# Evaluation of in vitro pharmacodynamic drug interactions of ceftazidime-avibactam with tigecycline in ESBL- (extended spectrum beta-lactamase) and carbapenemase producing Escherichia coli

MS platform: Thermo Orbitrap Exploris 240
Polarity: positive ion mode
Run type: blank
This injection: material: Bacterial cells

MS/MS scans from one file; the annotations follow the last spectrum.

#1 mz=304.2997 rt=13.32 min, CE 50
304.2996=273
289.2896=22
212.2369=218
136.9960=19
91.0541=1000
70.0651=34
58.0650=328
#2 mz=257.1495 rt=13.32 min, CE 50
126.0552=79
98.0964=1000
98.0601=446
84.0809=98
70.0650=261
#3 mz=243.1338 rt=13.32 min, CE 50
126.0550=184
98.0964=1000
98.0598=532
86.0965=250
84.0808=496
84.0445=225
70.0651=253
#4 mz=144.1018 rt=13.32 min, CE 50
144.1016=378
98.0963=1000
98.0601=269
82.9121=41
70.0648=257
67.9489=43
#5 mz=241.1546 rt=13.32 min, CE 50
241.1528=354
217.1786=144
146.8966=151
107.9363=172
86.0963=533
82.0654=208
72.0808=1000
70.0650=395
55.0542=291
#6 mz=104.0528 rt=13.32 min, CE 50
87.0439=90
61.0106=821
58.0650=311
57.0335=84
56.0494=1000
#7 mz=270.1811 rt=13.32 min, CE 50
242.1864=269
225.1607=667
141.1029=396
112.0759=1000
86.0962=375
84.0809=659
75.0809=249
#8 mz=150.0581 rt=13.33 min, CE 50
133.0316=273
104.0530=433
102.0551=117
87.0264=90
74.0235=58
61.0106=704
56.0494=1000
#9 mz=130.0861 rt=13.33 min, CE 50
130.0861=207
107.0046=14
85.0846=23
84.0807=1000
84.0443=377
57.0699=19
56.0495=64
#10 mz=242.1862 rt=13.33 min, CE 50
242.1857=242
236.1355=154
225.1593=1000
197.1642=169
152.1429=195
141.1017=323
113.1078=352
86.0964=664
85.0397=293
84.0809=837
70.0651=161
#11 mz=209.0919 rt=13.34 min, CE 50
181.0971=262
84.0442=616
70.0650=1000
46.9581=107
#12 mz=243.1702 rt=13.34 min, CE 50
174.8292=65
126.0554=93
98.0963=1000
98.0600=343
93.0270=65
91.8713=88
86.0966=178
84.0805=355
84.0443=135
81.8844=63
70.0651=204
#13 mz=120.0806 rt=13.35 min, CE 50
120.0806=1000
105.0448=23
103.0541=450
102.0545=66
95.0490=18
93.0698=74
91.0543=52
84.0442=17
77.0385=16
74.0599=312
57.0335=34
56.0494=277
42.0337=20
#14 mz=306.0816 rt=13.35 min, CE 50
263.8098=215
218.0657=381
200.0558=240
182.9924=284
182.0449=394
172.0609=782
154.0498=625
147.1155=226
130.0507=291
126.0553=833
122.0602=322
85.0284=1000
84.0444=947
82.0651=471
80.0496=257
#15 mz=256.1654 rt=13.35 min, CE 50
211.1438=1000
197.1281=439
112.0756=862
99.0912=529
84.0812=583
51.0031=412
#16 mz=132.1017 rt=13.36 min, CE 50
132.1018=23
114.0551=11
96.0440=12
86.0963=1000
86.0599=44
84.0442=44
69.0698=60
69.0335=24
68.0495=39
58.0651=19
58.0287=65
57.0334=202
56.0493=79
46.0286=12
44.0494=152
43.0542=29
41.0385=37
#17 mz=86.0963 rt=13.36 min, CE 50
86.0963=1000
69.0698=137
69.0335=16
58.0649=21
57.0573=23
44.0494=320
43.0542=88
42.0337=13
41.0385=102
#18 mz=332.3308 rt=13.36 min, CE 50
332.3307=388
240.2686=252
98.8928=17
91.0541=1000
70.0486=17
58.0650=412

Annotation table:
1 (304.2997): Ion formula C21H38N+; adduct and structure open.
Peaks:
58.0650 C3H8N+
91.0541 C7H7+
212.2369 C14H30N+ loss of C7H8
304.2996 C21H38N+ precursor
2 (257.1495): Likely formula C12H20N2O4 ([M+H]+, ion C12H21N2O4+). Likely class: Carboxylic acids and derivatives.
Peaks:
70.0650 C4H8N+ loss of C8H13NO4
84.0809 C5H10N+ loss of C7H11NO4
98.0601 C5H8NO+ loss of C7H13NO3
98.0964 C6H12N+ loss of C6H9NO4
126.0552 C6H8NO2+ loss of C6H13NO2
Chance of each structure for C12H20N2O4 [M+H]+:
CCC(C)C(NC(=O)CN1CCCC1=O)C(=O)O (0.10)
CC(C)CC(NC(=O)C1CCCN1C=O)C(=O)O (in silico) (0.06)
CCC(C)C(NC(=O)C1CCCN1C=O)C(=O)O (in silico) (0.05)
CC(C)CC(NC(=O)CN1CCCC1=O)C(=O)O (0.03)
something else (0.76)
3 (243.1338): Ion formula C11H19N2O4+; adduct and structure open. (p = 0.99).
Peaks:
70.0651 C4H8N+ loss of C7H11NO4
84.0445 C4H6NO+ loss of C7H13NO3
84.0808 C5H10N+ loss of C6H9NO4
86.0965 C5H12N+ loss of C6H7NO4
98.0598 C5H8NO+ loss of C6H11NO3
98.0964 C6H12N+ loss of C5H7NO4
126.0550 C6H8NO2+ loss of C5H11NO2
4 (144.1018): Ion formula C7H14NO2+; adduct and structure open. Likely class: Carboxylic acids and derivatives. (p = 1.00).
Peaks:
70.0648 C4H8N+ loss of C3H6O2
98.0601 C5H8NO+ loss of C2H6O
98.0963 C6H12N+ loss of CH2O2
144.1016 C7H14NO2+ precursor
5 (241.1546): Ion formula C12H21N2O3+; adduct and structure open. (p = 1.00).
Peaks:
55.0542 C4H7+ loss of C8H14N2O3
70.0650 C4H8N+ loss of C8H13NO3
72.0808 C4H10N+ loss of C8H11NO3
82.0654 C5H8N+ loss of C7H13NO3
86.0963 C5H12N+ loss of C7H9NO3
241.1528 C12H21N2O3+ precursor
6 (104.0528): Ion formula C4H10NS+; adduct and structure open. Possibly formed in the source. (p = 1.00).
Peaks:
56.0494 C3H6N+ loss of CH4S
58.0650 C3H8N+ loss of CH2S
61.0106 C2H5S+ loss of C2H5N
7 (270.1811): Ion formula C13H24N3O3+; adduct and structure open.
Peaks:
75.0809 C4H11O+ loss of C9H13N3O2
84.0809 C5H10N+ loss of C8H14N2O3
86.0962 C5H12N+ loss of C8H12N2O3
112.0759 C6H10NO+ loss of C7H14N2O2
141.1029 C7H13N2O+ loss of C6H11NO2
242.1864 C12H24N3O2+ loss of CO
8 (150.0581): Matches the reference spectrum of Methionine. Formula C5H11NO2S, ion [M+H]+, structure CSCCC(N)C(=O)O.
Peaks:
56.0494 C3H6N+ loss of C2H6O2S
61.0106 C2H5S+ loss of C3H7NO2
74.0235 C2H4NO2+ loss of C3H8S
87.0264 C4H7S+ loss of CH5NO2
102.0551 C4H8NO2+ loss of CH4S
104.0530 C4H10NS+ loss of CH2O2
133.0316 C5H9O2S+ loss of NH3
9 (130.0861): Ion formula C6H12NO2+; adduct and structure open. (p = 1.00).
Peaks:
56.0495 C3H6N+ loss of C3H6O2
84.0443 C4H6NO+ loss of C2H6O
84.0807 C5H10N+ loss of CH2O2
130.0861 C6H12NO2+ precursor
10 (242.1862): Ion formula C12H24N3O2+; adduct and structure open.
Peaks:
70.0651 C4H8N+ loss of C8H16N2O2
84.0809 C5H10N+ loss of C7H14N2O2
85.0397 C3H5N2O+ loss of C9H19NO
86.0964 C5H12N+ loss of C7H12N2O2
113.1078 C6H13N2+ loss of C6H11NO2
141.1017 C7H13N2O+ loss of C5H11NO
152.1429 C10H18N+ loss of C2H6N2O2
197.1642 C11H21N2O+ loss of CH3NO
225.1593 C12H21N2O2+ loss of NH3
242.1857 C12H24N3O2+ precursor
11 (209.0919): Ion formula C10H13N2O3+; adduct and structure open.
Peaks:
70.0650 C4H8N+ loss of C6H5NO3
84.0442 C4H6NO+ loss of C6H7NO2
181.0971 C9H13N2O2+ loss of CO
Chance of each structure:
1,7-diazatricyclo[7.3.0.03,7]dodecane-2,6,8-trione, O=C1C2CCC(=O)N2C(=O)C2CCCN12 as [M+H]+ (0.21)
Cyclo(Pro-Glu), O=C(O)CCC1NC(=O)C2CCCN2C1=O as [M+H-H2O]+ (0.10)
PyroGlu-Pro, O=C1CCC(C(=O)N2CCCC2C(=O)O)N1 as [M+H-H2O]+ (0.06)
something else (0.63)
12 (243.1702): Ion formula C12H23N2O3+; adduct and structure open. (p = 0.96).
Peaks:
70.0651 C4H8N+ loss of C8H15NO3
84.0443 C4H6NO+ loss of C8H17NO2
84.0805 C5H10N+ loss of C7H13NO3
86.0966 C5H12N+ loss of C7H11NO3
98.0600 C5H8NO+ loss of C7H15NO2
98.0963 C6H12N+ loss of C6H11NO3
126.0554 C6H8NO2+ loss of C6H15NO
13 (120.0806): Ion formula C8H10N+; adduct and structure open. Possibly formed in the source.
Peaks:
42.0337 C2H4N+ loss of C6H6
56.0494 C3H6N+ loss of C5H4
91.0543 C7H7+ loss of CH3N
93.0698 C7H9+ loss of HCN
103.0541 C8H7+ loss of NH3
120.0806 C8H10N+ precursor
14 (306.0816): Likely formula C11H15NO9 ([M+H]+, ion C11H16NO9+). (p = 0.96).
Peaks:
80.0496 C5H6N+
82.0651 C5H8N+
84.0444 C4H6NO+
85.0284 C4H5O2+
122.0602 C7H8NO+ loss of C4H8O8
126.0553 C6H8NO2+ loss of C5H8O7
130.0507 C5H8NO3+ loss of C6H8O6
154.0498 C7H8NO3+ loss of C4H8O6
172.0609 C7H10NO4+ loss of C4H6O5
182.0449 C8H8NO4+ loss of C3H8O5
200.0558 C8H10NO5+ loss of C3H6O4
218.0657 C8H12NO6+ loss of C3H4O3
15 (256.1654): Best ion formula, uncertain: C12H22N3O3+.
Peaks:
84.0812 C5H10N+ loss of C7H12N2O3
99.0912 C5H11N2+ loss of C7H11NO3
112.0756 C6H10NO+ loss of C6H12N2O2
197.1281 C10H17N2O2+ loss of C2H5NO
211.1438 C11H19N2O2+ loss of CH3NO
16 (132.1017): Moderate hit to Leucine, CC(C)CC(N)C(=O)O; C6H13NO2 as [M+H]+. The formula is firmer than the structure. Ambiguous: Norleucine (CCCCC(N)C(=O)O) fits too.
Peaks:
41.0385 C3H5+ loss of C3H9NO2
43.0542 C3H7+ loss of C3H7NO2
44.0494 C2H6N+ loss of C4H8O2
69.0698 C5H9+ loss of CH5NO2
86.0963 C5H12N+ loss of CH2O2
132.1018 C6H14NO2+ precursor
17 (86.0963): Ion formula C5H12N+; adduct and structure open. Possibly formed in the source. (p = 1.00).
Peaks:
41.0385 C3H5+ loss of C2H7N
42.0337 C2H4N+ loss of C3H8
43.0542 C3H7+ loss of C2H5N
44.0494 C2H6N+ loss of C3H6
58.0649 C3H8N+ loss of C2H4
69.0698 C5H9+ loss of NH3
86.0963 C5H12N+ precursor
18 (332.3308): Benzyl-dimethyl-tetradecylammonium, CCCCCCCCCCCCCC[N+](C)(C)Cc1ccccc1 or a close isomer (C23H42N, [M]+). (p = 0.96).
Peaks:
58.0650 C3H8N+
91.0541 C7H7+
240.2686 C16H34N+ loss of C7H8
332.3307 C23H42N+ precursor
Chance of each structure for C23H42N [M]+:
Benzyl-dimethyl-tetradecylammonium, CCCCCCCCCCCCCC[N+](C)(C)Cc1ccccc1 (0.96)
something else (0.04)
